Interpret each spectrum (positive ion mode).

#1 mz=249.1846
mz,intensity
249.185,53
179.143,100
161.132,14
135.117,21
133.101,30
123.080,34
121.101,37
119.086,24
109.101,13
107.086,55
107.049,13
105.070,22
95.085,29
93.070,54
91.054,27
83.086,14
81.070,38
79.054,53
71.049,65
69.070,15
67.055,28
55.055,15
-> Ion formula C16H25O2+; adduct and structure open. (p = 1.00). tR 4.0 min.
Assigned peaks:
- m/z 55.055 C4H7+
- m/z 67.055 C5H7+
- m/z 69.070 C5H9+
- m/z 71.049 C4H7O+
- m/z 79.054 C6H7+
- m/z 81.070 C6H9+
- m/z 83.086 C6H11+
- m/z 91.054 C7H7+
- m/z 93.070 C7H9+
- m/z 95.085 C7H11+
- m/z 105.070 C8H9+
- m/z 107.049 C7H7O+
- m/z 107.086 C8H11+
- m/z 109.101 C8H13+
- m/z 119.086 C9H11+
- m/z 121.101 C9H13+
- m/z 123.080 C8H11O+
- m/z 133.101 C10H13+
- m/z 135.117 C10H15+
- m/z 161.132 C12H17+ loss of C4H8O2
- m/z 179.143 C12H19O+ loss of C4H6O
- m/z 249.185 C16H25O2+ (precursor)

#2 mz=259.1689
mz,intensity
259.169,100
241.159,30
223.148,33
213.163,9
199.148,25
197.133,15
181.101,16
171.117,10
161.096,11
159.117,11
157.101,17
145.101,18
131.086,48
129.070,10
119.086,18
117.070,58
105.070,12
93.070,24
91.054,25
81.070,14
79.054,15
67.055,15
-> Ion formula C17H23O2+; adduct and structure open. (p = 1.00). tR 3.9 min.
Assigned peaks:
- m/z 67.055 C5H7+
- m/z 79.054 C6H7+
- m/z 81.070 C6H9+
- m/z 91.054 C7H7+
- m/z 93.070 C7H9+
- m/z 105.070 C8H9+
- m/z 117.070 C9H9+
- m/z 119.086 C9H11+
- m/z 129.070 C10H9+
- m/z 131.086 C10H11+
- m/z 145.101 C11H13+
- m/z 157.101 C12H13+
- m/z 159.117 C12H15+
- m/z 161.096 C11H13O+ loss of C6H10O
- m/z 171.117 C13H15+ loss of C4H8O2
- m/z 181.101 C14H13+ loss of C3H10O2
- m/z 197.133 C15H17+ loss of C2H6O2
- m/z 199.148 C15H19+ loss of C2H4O2
- m/z 213.163 C16H21+ loss of CH2O2
- m/z 223.148 C17H19+ loss of 2 H2O
- m/z 241.159 C17H21O+ loss of H2O
- m/z 259.169 C17H23O2+ (precursor)

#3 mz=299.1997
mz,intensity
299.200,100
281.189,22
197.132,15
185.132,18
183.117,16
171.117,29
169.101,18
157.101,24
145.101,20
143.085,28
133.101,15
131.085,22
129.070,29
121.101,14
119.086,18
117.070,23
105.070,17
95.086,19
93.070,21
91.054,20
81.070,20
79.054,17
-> Ion formula C20H27O2+; adduct and structure open. (p = 1.00). tR 3.9 min.
Assigned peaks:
- m/z 79.054 C6H7+
- m/z 81.070 C6H9+
- m/z 91.054 C7H7+
- m/z 93.070 C7H9+
- m/z 95.086 C7H11+
- m/z 105.070 C8H9+
- m/z 117.070 C9H9+
- m/z 119.086 C9H11+
- m/z 121.101 C9H13+
- m/z 129.070 C10H9+
- m/z 131.085 C10H11+
- m/z 133.101 C10H13+
- m/z 143.085 C11H11+
- m/z 145.101 C11H13+
- m/z 157.101 C12H13+
- m/z 169.101 C13H13+
- m/z 171.117 C13H15+
- m/z 183.117 C14H15+
- m/z 185.132 C14H17+
- m/z 197.132 C15H17+
- m/z 281.189 C20H25O+ loss of H2O
- m/z 299.200 C20H27O2+ (precursor)

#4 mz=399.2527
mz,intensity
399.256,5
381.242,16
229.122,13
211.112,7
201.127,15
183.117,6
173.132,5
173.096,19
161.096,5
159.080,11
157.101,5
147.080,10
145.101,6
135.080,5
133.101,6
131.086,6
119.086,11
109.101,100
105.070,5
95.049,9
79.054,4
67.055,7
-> Ion formula C25H35O4+; adduct and structure open. Class: Prenol lipids. (p = 0.97). tR 4.0 min.
Assigned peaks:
- m/z 67.055 C5H7+
- m/z 79.054 C6H7+
- m/z 95.049 C6H7O+
- m/z 105.070 C8H9+
- m/z 109.101 C8H13+
- m/z 119.086 C9H11+
- m/z 131.086 C10H11+
- m/z 133.101 C10H13+
- m/z 135.080 C9H11O+
- m/z 145.101 C11H13+
- m/z 147.080 C10H11O+
- m/z 157.101 C12H13+
- m/z 159.080 C11H11O+
- m/z 161.096 C11H13O+
- m/z 173.096 C12H13O+
- m/z 173.132 C13H17+
- m/z 183.117 C14H15+
- m/z 201.127 C14H17O+
- m/z 211.112 C15H15O+
- m/z 229.122 C15H17O2+
- m/z 381.242 C25H33O3+ loss of H2O
- m/z 399.256 C25H35O4+ (precursor)

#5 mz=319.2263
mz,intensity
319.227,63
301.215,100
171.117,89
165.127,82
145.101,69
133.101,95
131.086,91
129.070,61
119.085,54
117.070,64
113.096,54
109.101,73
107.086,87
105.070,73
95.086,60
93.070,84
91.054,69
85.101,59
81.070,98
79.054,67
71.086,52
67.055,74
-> Ion formula C20H31O3+; adduct and structure open. (p = 1.00). tR 4.0 min.
Assigned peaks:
- m/z 67.055 C5H7+
- m/z 71.086 C5H11+
- m/z 79.054 C6H7+
- m/z 81.070 C6H9+
- m/z 85.101 C6H13+
- m/z 91.054 C7H7+
- m/z 93.070 C7H9+
- m/z 95.086 C7H11+
- m/z 105.070 C8H9+
- m/z 107.086 C8H11+
- m/z 109.101 C8H13+
- m/z 113.096 C7H13O+
- m/z 117.070 C9H9+
- m/z 119.085 C9H11+
- m/z 129.070 C10H9+
- m/z 131.086 C10H11+
- m/z 133.101 C10H13+
- m/z 145.101 C11H13+
- m/z 165.127 C11H17O+
- m/z 171.117 C13H15+
- m/z 301.215 C20H29O2+ loss of H2O
- m/z 319.227 C20H31O3+ (precursor)

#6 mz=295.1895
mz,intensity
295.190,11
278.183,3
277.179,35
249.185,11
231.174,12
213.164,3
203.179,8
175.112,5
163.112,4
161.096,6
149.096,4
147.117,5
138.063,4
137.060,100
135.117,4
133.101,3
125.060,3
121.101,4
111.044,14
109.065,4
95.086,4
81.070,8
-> Ion formula C17H27O4+; adduct and structure open. (p = 0.99). tR 4.0 min.
Assigned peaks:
- m/z 81.070 C6H9+
- m/z 95.086 C7H11+
- m/z 111.044 C6H7O2+
- m/z 135.117 C10H15+
- m/z 137.060 C8H9O2+
- m/z 147.117 C11H15+
- m/z 161.096 C11H13O+
- m/z 175.112 C12H15O+
- m/z 203.179 C15H23+ loss of C2H4O4
- m/z 231.174 C16H23O+ loss of CH2O2 + H2O
- m/z 249.185 C16H25O2+ loss of CH2O2
- m/z 277.179 C17H25O3+ loss of H2O
- m/z 295.190 C17H27O4+ (precursor)

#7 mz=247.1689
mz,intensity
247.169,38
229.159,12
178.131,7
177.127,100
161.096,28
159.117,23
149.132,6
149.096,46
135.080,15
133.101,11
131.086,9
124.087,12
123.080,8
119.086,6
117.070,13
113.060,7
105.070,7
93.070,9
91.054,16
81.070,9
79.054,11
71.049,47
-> Ion formula C16H23O2+; adduct and structure open. (p = 1.00). tR 3.8 min.
Assigned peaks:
- m/z 71.049 C4H7O+
- m/z 79.054 C6H7+
- m/z 81.070 C6H9+
- m/z 91.054 C7H7+
- m/z 93.070 C7H9+
- m/z 105.070 C8H9+
- m/z 113.060 C6H9O2+
- m/z 117.070 C9H9+
- m/z 119.086 C9H11+
- m/z 123.080 C8H11O+
- m/z 131.086 C10H11+
- m/z 133.101 C10H13+
- m/z 135.080 C9H11O+
- m/z 149.096 C10H13O+ loss of C6H10O
- m/z 149.132 C11H17+ loss of C5H6O2
- m/z 159.117 C12H15+ loss of C4H8O2
- m/z 161.096 C11H13O+ loss of C5H10O
- m/z 177.127 C12H17O+ loss of C4H6O
- m/z 229.159 C16H21O+ loss of H2O
- m/z 247.169 C16H23O2+ (precursor)

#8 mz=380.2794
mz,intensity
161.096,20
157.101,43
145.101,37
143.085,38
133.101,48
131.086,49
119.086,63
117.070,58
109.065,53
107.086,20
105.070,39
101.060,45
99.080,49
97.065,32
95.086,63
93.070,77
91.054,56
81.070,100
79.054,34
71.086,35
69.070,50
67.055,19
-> Ion formula C22H38NO4+; adduct and structure open. (p = 1.00). tR 3.8 min.
Assigned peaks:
- m/z 67.055 C5H7+
- m/z 69.070 C5H9+
- m/z 71.086 C5H11+
- m/z 79.054 C6H7+
- m/z 81.070 C6H9+
- m/z 91.054 C7H7+
- m/z 93.070 C7H9+
- m/z 95.086 C7H11+
- m/z 97.065 C6H9O+
- m/z 99.080 C6H11O+
- m/z 101.060 C5H9O2+
- m/z 105.070 C8H9+
- m/z 107.086 C8H11+
- m/z 109.065 C7H9O+
- m/z 117.070 C9H9+
- m/z 119.086 C9H11+
- m/z 131.086 C10H11+
- m/z 133.101 C10H13+
- m/z 143.085 C11H11+
- m/z 145.101 C11H13+
- m/z 157.101 C12H13+
- m/z 161.096 C11H13O+

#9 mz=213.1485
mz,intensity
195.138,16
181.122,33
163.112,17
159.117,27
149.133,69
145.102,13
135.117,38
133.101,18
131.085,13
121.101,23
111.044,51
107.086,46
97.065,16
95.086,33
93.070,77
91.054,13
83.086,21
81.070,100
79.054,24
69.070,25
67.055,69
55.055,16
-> Ion formula C12H21O3+; adduct and structure open. (p = 1.00). tR 4.0 min.
Assigned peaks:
- m/z 55.055 C4H7+
- m/z 67.055 C5H7+
- m/z 69.070 C5H9+
- m/z 79.054 C6H7+
- m/z 81.070 C6H9+
- m/z 83.086 C6H11+
- m/z 91.054 C7H7+
- m/z 93.070 C7H9+
- m/z 95.086 C7H11+
- m/z 97.065 C6H9O+
- m/z 107.086 C8H11+
- m/z 111.044 C6H7O2+
- m/z 121.101 C9H13+ loss of C3H8O3
- m/z 131.085 C10H11+ loss of C2H10O3
- m/z 133.101 C10H13+ loss of C2H8O3
- m/z 135.117 C10H15+ loss of C2H6O3
- m/z 145.102 C11H13+ loss of CH8O3
- m/z 149.133 C11H17+ loss of CH2O2 + H2O
- m/z 159.117 C12H15+ loss of 3 H2O
- m/z 163.112 C11H15O+ loss of CH6O2
- m/z 181.122 C11H17O2+ loss of CH4O
- m/z 195.138 C12H19O2+ loss of H2O

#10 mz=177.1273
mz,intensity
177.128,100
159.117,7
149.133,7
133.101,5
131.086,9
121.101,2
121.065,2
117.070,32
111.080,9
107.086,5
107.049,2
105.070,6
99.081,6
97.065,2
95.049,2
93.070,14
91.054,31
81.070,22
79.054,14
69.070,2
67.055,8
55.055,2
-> Ion formula C12H17O+; adduct and structure open. (p = 1.00). tR 3.8 min.
Assigned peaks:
- m/z 55.055 C4H7+
- m/z 67.055 C5H7+
- m/z 69.070 C5H9+
- m/z 79.054 C6H7+ loss of C6H10O
- m/z 81.070 C6H9+ loss of C6H8O
- m/z 91.054 C7H7+ loss of C5H10O
- m/z 93.070 C7H9+ loss of C5H8O
- m/z 95.049 C6H7O+ loss of C6H10
- m/z 97.065 C6H9O+ loss of C6H8
- m/z 99.081 C6H11O+ loss of C6H6
- m/z 105.070 C8H9+ loss of C4H8O
- m/z 107.049 C7H7O+ loss of C5H10
- m/z 107.086 C8H11+ loss of C4H6O
- m/z 111.080 C7H11O+ loss of C5H6
- m/z 117.070 C9H9+ loss of C3H8O
- m/z 121.065 C8H9O+ loss of C4H8
- m/z 121.101 C9H13+ loss of C3H4O
- m/z 131.086 C10H11+ loss of C2H6O
- m/z 133.101 C10H13+ loss of C2H4O
- m/z 149.133 C11H17+ loss of CO
- m/z 159.117 C12H15+ loss of H2O
- m/z 177.128 C12H17O+ (precursor)

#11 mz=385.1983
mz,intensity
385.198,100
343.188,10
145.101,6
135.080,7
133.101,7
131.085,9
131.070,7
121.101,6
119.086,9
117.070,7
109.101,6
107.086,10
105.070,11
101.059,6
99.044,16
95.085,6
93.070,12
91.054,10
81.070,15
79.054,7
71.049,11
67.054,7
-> C21H30NaO5+; most likely C21H30O5 as [M+Na]+. No structure assigned. (p = 0.74). tR 3.9 min.
Assigned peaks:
- m/z 67.054 C5H7+
- m/z 71.049 C4H7O+
- m/z 79.054 C6H7+
- m/z 81.070 C6H9+
- m/z 91.054 C7H7+
- m/z 93.070 C7H9+
- m/z 95.085 C7H11+
- m/z 99.044 C5H7O2+
- m/z 101.059 C5H9O2+
- m/z 105.070 C8H9+
- m/z 107.086 C8H11+
- m/z 109.101 C8H13+
- m/z 117.070 C9H9+
- m/z 119.086 C9H11+
- m/z 121.101 C9H13+
- m/z 131.070 C6H11O3+
- m/z 131.085 C10H11+
- m/z 133.101 C10H13+
- m/z 135.080 C9H11O+
- m/z 145.101 C11H13+
- m/z 343.188 C19H28NaO4+ loss of C2H2O
- m/z 385.198 C21H30NaO5+ (precursor)

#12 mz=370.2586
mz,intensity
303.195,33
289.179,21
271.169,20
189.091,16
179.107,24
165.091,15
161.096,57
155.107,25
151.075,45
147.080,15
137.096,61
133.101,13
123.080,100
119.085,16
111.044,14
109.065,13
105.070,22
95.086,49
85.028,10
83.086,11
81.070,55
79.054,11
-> C20H36NO5+; most likely C20H32O5 as [M+NH4]+. No structure assigned. (p = 0.94). tR 4.0 min.
Assigned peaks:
- m/z 79.054 C6H7+
- m/z 81.070 C6H9+
- m/z 83.086 C6H11+
- m/z 85.028 C4H5O2+
- m/z 95.086 C7H11+
- m/z 105.070 C8H9+
- m/z 109.065 C7H9O+
- m/z 111.044 C6H7O2+
- m/z 119.085 C9H11+
- m/z 123.080 C8H11O+
- m/z 133.101 C10H13+
- m/z 137.096 C9H13O+
- m/z 147.080 C10H11O+
- m/z 151.075 C9H11O2+
- m/z 155.107 C9H15O2+
- m/z 161.096 C11H13O+
- m/z 165.091 C10H13O2+
- m/z 179.107 C11H15O2+
- m/z 189.091 C12H13O2+
- m/z 271.169 C18H23O2+ loss of C2H13NO3
- m/z 289.179 C18H25O3+ loss of C2H11NO2
- m/z 303.195 C19H27O3+ loss of CH9NO2

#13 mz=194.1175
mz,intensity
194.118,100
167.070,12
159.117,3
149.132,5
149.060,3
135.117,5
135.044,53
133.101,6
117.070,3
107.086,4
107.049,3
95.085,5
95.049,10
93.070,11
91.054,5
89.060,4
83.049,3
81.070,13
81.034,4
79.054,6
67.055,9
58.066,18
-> Ion formula C11H16NO2+; adduct and structure open. (p = 1.00). tR 3.9 min.
Chance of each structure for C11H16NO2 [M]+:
- (4-carboxyphenyl)methyl-trimethylazanium, C[N+](C)(C)Cc1ccc(C(=O)O)cc1, p=0.30
- something else, p=0.70
Assigned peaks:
- m/z 58.066 C3H8N+
- m/z 67.055 C5H7+
- m/z 79.054 C6H7+
- m/z 81.034 C5H5O+
- m/z 81.070 C6H9+
- m/z 83.049 C5H7O+
- m/z 91.054 C7H7+
- m/z 93.070 C7H9+
- m/z 95.049 C6H7O+ loss of C5H9NO
- m/z 95.085 C7H11+ loss of C4H5NO2
- m/z 107.049 C7H7O+ loss of C4H9NO
- m/z 107.086 C8H11+ loss of C3H5NO2
- m/z 117.070 C9H9+ loss of C2H7NO2
- m/z 133.101 C10H13+ loss of CH3NO2
- m/z 135.044 C8H7O2+ loss of C3H9N
- m/z 135.117 C10H15+ loss of CHNO2
- m/z 149.060 C9H9O2+ loss of C2H7N
- m/z 194.118 C11H16NO2+ (precursor)

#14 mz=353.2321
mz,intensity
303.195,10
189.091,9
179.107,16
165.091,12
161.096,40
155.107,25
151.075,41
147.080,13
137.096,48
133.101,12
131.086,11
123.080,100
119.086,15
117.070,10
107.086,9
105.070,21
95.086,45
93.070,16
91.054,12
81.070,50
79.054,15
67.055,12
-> C20H33O5+; most likely C20H32O5 as [M+H]+. No structure assigned. (p = 0.80). tR 4.0 min.
Assigned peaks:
- m/z 67.055 C5H7+
- m/z 79.054 C6H7+
- m/z 81.070 C6H9+
- m/z 91.054 C7H7+
- m/z 93.070 C7H9+
- m/z 95.086 C7H11+
- m/z 105.070 C8H9+
- m/z 107.086 C8H11+
- m/z 117.070 C9H9+
- m/z 119.086 C9H11+
- m/z 123.080 C8H11O+
- m/z 131.086 C10H11+
- m/z 133.101 C10H13+
- m/z 137.096 C9H13O+
- m/z 147.080 C10H11O+
- m/z 151.075 C9H11O2+
- m/z 155.107 C9H15O2+
- m/z 161.096 C11H13O+
- m/z 165.091 C10H13O2+
- m/z 179.107 C11H15O2+
- m/z 189.091 C12H13O2+
- m/z 303.195 C19H27O3+ loss of CH6O2

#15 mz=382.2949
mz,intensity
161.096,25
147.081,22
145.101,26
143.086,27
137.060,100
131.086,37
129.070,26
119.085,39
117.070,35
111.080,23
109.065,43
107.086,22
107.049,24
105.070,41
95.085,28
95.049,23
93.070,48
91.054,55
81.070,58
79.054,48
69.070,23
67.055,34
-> C22H40NO4+; most likely C22H36O4 as [M+NH4]+. No structure assigned. (p = 0.93). tR 4.0 min.
Assigned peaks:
- m/z 67.055 C5H7+
- m/z 69.070 C5H9+
- m/z 79.054 C6H7+
- m/z 81.070 C6H9+
- m/z 91.054 C7H7+
- m/z 93.070 C7H9+
- m/z 95.049 C6H7O+
- m/z 95.085 C7H11+
- m/z 105.070 C8H9+
- m/z 107.049 C7H7O+
- m/z 107.086 C8H11+
- m/z 109.065 C7H9O+
- m/z 111.080 C7H11O+
- m/z 117.070 C9H9+
- m/z 119.085 C9H11+
- m/z 129.070 C10H9+
- m/z 131.086 C10H11+
- m/z 137.060 C8H9O2+
- m/z 143.086 C11H11+
- m/z 145.101 C11H13+
- m/z 147.081 C10H11O+
- m/z 161.096 C11H13O+

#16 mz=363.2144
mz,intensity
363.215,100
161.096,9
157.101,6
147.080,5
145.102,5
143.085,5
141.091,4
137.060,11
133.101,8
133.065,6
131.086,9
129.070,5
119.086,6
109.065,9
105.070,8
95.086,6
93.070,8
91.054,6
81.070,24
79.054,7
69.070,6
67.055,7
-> C21H31O5+; most likely C21H30O5 as [M+H]+. No structure assigned. (p = 0.72). tR 4.0 min.
Assigned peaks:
- m/z 67.055 C5H7+
- m/z 69.070 C5H9+
- m/z 79.054 C6H7+
- m/z 81.070 C6H9+
- m/z 91.054 C7H7+
- m/z 93.070 C7H9+
- m/z 95.086 C7H11+
- m/z 105.070 C8H9+
- m/z 109.065 C7H9O+
- m/z 119.086 C9H11+
- m/z 129.070 C10H9+
- m/z 131.086 C10H11+
- m/z 133.065 C9H9O+
- m/z 133.101 C10H13+
- m/z 137.060 C8H9O2+
- m/z 141.091 C8H13O2+
- m/z 143.085 C11H11+
- m/z 145.102 C11H13+
- m/z 147.080 C10H11O+
- m/z 157.101 C12H13+
- m/z 161.096 C11H13O+
- m/z 363.215 C21H31O5+ (precursor)

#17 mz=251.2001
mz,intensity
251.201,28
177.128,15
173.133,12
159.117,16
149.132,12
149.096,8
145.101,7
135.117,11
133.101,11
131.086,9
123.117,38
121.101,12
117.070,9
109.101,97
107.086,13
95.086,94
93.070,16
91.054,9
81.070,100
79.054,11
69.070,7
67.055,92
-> Ion formula C16H27O2+; adduct and structure open. Class: Fatty Acyls. (p = 1.00). tR 3.9 min.
Assigned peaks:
- m/z 67.055 C5H7+
- m/z 69.070 C5H9+
- m/z 79.054 C6H7+
- m/z 81.070 C6H9+
- m/z 91.054 C7H7+
- m/z 93.070 C7H9+
- m/z 95.086 C7H11+
- m/z 107.086 C8H11+
- m/z 109.101 C8H13+
- m/z 117.070 C9H9+
- m/z 121.101 C9H13+
- m/z 123.117 C9H15+
- m/z 131.086 C10H11+
- m/z 133.101 C10H13+
- m/z 135.117 C10H15+
- m/z 149.096 C10H13O+
- m/z 149.132 C11H17+
- m/z 173.133 C13H17+ loss of C3H10O2
- m/z 177.128 C12H17O+ loss of C4H10O
- m/z 251.201 C16H27O2+ (precursor)

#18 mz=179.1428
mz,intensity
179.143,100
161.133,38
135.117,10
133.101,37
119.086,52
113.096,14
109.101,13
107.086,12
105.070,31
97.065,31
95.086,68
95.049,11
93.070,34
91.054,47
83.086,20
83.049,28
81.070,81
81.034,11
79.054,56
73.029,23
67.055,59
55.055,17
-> Ion formula C12H19O+; adduct and structure open. (p = 1.00). tR 4.0 min.
Assigned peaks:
- m/z 55.055 C4H7+
- m/z 67.055 C5H7+
- m/z 79.054 C6H7+
- m/z 81.034 C5H5O+ loss of C7H14
- m/z 81.070 C6H9+ loss of C6H10O
- m/z 83.049 C5H7O+ loss of C7H12
- m/z 83.086 C6H11+ loss of C6H8O
- m/z 91.054 C7H7+ loss of C5H12O
- m/z 93.070 C7H9+ loss of C5H10O
- m/z 95.049 C6H7O+ loss of C6H12
- m/z 95.086 C7H11+ loss of C5H8O
- m/z 97.065 C6H9O+ loss of C6H10
- m/z 105.070 C8H9+ loss of C4H10O
- m/z 107.086 C8H11+ loss of C4H8O
- m/z 109.101 C8H13+ loss of C4H6O
- m/z 113.096 C7H13O+ loss of C5H6
- m/z 119.086 C9H11+ loss of C3H8O
- m/z 133.101 C10H13+ loss of C2H6O
- m/z 135.117 C10H15+ loss of C2H4O
- m/z 161.133 C12H17+ loss of H2O
- m/z 179.143 C12H19O+ (precursor)

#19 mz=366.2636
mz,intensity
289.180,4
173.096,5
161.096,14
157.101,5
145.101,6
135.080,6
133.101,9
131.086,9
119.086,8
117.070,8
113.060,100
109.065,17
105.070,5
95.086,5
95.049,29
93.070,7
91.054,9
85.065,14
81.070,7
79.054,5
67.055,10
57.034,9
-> C21H36NO4+; most likely C21H32O4 as [M+NH4]+. No structure assigned. (p = 0.91). tR 3.9 min.
Assigned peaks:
- m/z 57.034 C3H5O+
- m/z 67.055 C5H7+
- m/z 79.054 C6H7+
- m/z 81.070 C6H9+
- m/z 85.065 C5H9O+
- m/z 91.054 C7H7+
- m/z 93.070 C7H9+
- m/z 95.049 C6H7O+
- m/z 95.086 C7H11+
- m/z 105.070 C8H9+
- m/z 109.065 C7H9O+
- m/z 113.060 C6H9O2+
- m/z 117.070 C9H9+
- m/z 119.086 C9H11+
- m/z 131.086 C10H11+
- m/z 133.101 C10H13+
- m/z 135.080 C9H11O+
- m/z 145.101 C11H13+
- m/z 157.101 C12H13+
- m/z 161.096 C11H13O+
- m/z 173.096 C12H13O+
- m/z 289.180 C18H25O3+ loss of C3H11NO

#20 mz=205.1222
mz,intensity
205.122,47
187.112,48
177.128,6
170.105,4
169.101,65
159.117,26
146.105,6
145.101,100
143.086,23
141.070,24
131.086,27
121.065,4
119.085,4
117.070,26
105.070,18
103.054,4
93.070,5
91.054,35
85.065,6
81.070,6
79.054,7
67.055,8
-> Ion formula C13H17O2+; adduct and structure open. (p = 0.99). tR 3.9 min.
Assigned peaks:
- m/z 67.055 C5H7+
- m/z 79.054 C6H7+
- m/z 81.070 C6H9+
- m/z 85.065 C5H9O+
- m/z 91.054 C7H7+
- m/z 93.070 C7H9+
- m/z 103.054 C8H7+
- m/z 105.070 C8H9+
- m/z 117.070 C9H9+ loss of C4H8O2
- m/z 119.085 C9H11+ loss of C4H6O2
- m/z 131.086 C10H11+ loss of C3H6O2
- m/z 141.070 C11H9+ loss of C2H8O2
- m/z 143.086 C11H11+ loss of C2H6O2
- m/z 145.101 C11H13+ loss of C2H4O2
- m/z 159.117 C12H15+ loss of CH2O2
- m/z 169.101 C13H13+ loss of 2 H2O
- m/z 177.128 C12H17O+ loss of CO
- m/z 187.112 C13H15O+ loss of H2O
- m/z 205.122 C13H17O2+ (precursor)

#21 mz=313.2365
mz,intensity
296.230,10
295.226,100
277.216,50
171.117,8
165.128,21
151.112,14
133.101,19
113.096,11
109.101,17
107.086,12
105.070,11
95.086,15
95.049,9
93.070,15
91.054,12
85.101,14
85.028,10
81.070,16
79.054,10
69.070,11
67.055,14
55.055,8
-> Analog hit: FA 18:2;O3 | [M+H-H2O]+ | delta +2.0157 | +H2. Ion formula C18H33O4+. The formula is firmer than the structure. tR 3.9 min.
Assigned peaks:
- m/z 55.055 C4H7+
- m/z 67.055 C5H7+
- m/z 69.070 C5H9+
- m/z 79.054 C6H7+
- m/z 81.070 C6H9+
- m/z 85.101 C6H13+
- m/z 91.054 C7H7+
- m/z 93.070 C7H9+
- m/z 95.049 C6H7O+
- m/z 95.086 C7H11+
- m/z 105.070 C8H9+
- m/z 107.086 C8H11+
- m/z 109.101 C8H13+
- m/z 113.096 C7H13O+
- m/z 133.101 C10H13+
- m/z 151.112 C10H15O+
- m/z 165.128 C11H17O+
- m/z 171.117 C13H15+
- m/z 277.216 C18H29O2+ loss of 2 H2O
- m/z 295.226 C18H31O3+ loss of H2O

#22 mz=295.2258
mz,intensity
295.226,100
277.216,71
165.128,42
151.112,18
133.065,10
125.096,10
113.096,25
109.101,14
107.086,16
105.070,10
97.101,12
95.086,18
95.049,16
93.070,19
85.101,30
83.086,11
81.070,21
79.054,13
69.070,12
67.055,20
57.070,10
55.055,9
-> Ion formula C18H31O3+; adduct and structure open. (p = 1.00). tR 3.9 min.
Assigned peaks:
- m/z 55.055 C4H7+
- m/z 57.070 C4H9+
- m/z 67.055 C5H7+
- m/z 69.070 C5H9+
- m/z 79.054 C6H7+
- m/z 81.070 C6H9+
- m/z 83.086 C6H11+
- m/z 85.101 C6H13+
- m/z 93.070 C7H9+
- m/z 95.049 C6H7O+
- m/z 95.086 C7H11+
- m/z 97.101 C7H13+
- m/z 105.070 C8H9+
- m/z 107.086 C8H11+
- m/z 109.101 C8H13+
- m/z 113.096 C7H13O+
- m/z 125.096 C8H13O+
- m/z 133.065 C9H9O+
- m/z 151.112 C10H15O+
- m/z 165.128 C11H17O+
- m/z 277.216 C18H29O2+ loss of H2O
- m/z 295.226 C18H31O3+ (precursor)

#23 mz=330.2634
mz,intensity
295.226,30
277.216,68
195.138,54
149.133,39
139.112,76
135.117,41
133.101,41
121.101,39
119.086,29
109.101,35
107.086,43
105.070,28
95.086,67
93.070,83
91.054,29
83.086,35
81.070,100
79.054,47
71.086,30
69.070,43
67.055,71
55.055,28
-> C18H36NO4+; most likely C18H32O4 as [M+NH4]+. No structure assigned. (p = 0.98). tR 3.9 min.
Assigned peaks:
- m/z 55.055 C4H7+
- m/z 67.055 C5H7+
- m/z 69.070 C5H9+
- m/z 71.086 C5H11+
- m/z 79.054 C6H7+
- m/z 81.070 C6H9+
- m/z 83.086 C6H11+
- m/z 91.054 C7H7+
- m/z 93.070 C7H9+
- m/z 95.086 C7H11+
- m/z 105.070 C8H9+
- m/z 107.086 C8H11+
- m/z 109.101 C8H13+
- m/z 119.086 C9H11+
- m/z 121.101 C9H13+
- m/z 133.101 C10H13+
- m/z 135.117 C10H15+
- m/z 139.112 C9H15O+
- m/z 149.133 C11H17+
- m/z 277.216 C18H29O2+ loss of 2 H2O + NH3
- m/z 295.226 C18H31O3+ loss of H2O + NH3

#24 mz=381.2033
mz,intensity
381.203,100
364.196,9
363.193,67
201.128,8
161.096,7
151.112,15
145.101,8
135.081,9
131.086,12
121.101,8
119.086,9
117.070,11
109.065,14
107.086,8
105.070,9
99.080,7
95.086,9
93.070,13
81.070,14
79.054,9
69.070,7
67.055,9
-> C22H30NaO4+; most likely C22H30O4 as [M+Na]+. No structure assigned. (p = 0.93). tR 3.8 min.
Assigned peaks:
- m/z 67.055 C5H7+
- m/z 69.070 C5H9+
- m/z 79.054 C6H7+
- m/z 81.070 C6H9+
- m/z 93.070 C7H9+
- m/z 95.086 C7H11+
- m/z 99.080 C6H11O+
- m/z 105.070 C8H9+
- m/z 107.086 C8H11+
- m/z 109.065 C7H9O+
- m/z 117.070 C9H9+
- m/z 119.086 C9H11+
- m/z 121.101 C9H13+
- m/z 131.086 C10H11+
- m/z 135.081 C9H11O+
- m/z 145.101 C11H13+
- m/z 151.112 C10H15O+
- m/z 161.096 C11H13O+
- m/z 201.128 C14H17O+
- m/z 363.193 C22H28NaO3+ loss of H2O
- m/z 381.203 C22H30NaO4+ (precursor)

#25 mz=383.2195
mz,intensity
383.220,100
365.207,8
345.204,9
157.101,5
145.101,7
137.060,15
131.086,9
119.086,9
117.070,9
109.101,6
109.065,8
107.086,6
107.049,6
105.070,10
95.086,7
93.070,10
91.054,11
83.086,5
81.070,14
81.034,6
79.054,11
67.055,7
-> Ion formula C24H31O4+; adduct and structure open. (p = 0.99). tR 4.0 min.
Assigned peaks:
- m/z 67.055 C5H7+
- m/z 79.054 C6H7+
- m/z 81.034 C5H5O+
- m/z 81.070 C6H9+
- m/z 83.086 C6H11+
- m/z 91.054 C7H7+
- m/z 93.070 C7H9+
- m/z 95.086 C7H11+
- m/z 105.070 C8H9+
- m/z 107.049 C7H7O+
- m/z 107.086 C8H11+
- m/z 109.065 C7H9O+
- m/z 109.101 C8H13+
- m/z 117.070 C9H9+
- m/z 119.086 C9H11+
- m/z 131.086 C10H11+
- m/z 137.060 C8H9O2+
- m/z 145.101 C11H13+
- m/z 157.101 C12H13+
- m/z 383.220 C24H31O4+ (precursor)

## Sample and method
Source given for the study: environmental samples
Instrument: Q Exactive
Preparation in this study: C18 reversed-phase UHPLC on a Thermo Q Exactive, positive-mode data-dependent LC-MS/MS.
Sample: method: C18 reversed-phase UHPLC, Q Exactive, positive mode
Title: EMP 500 Metabolomics
MassIVE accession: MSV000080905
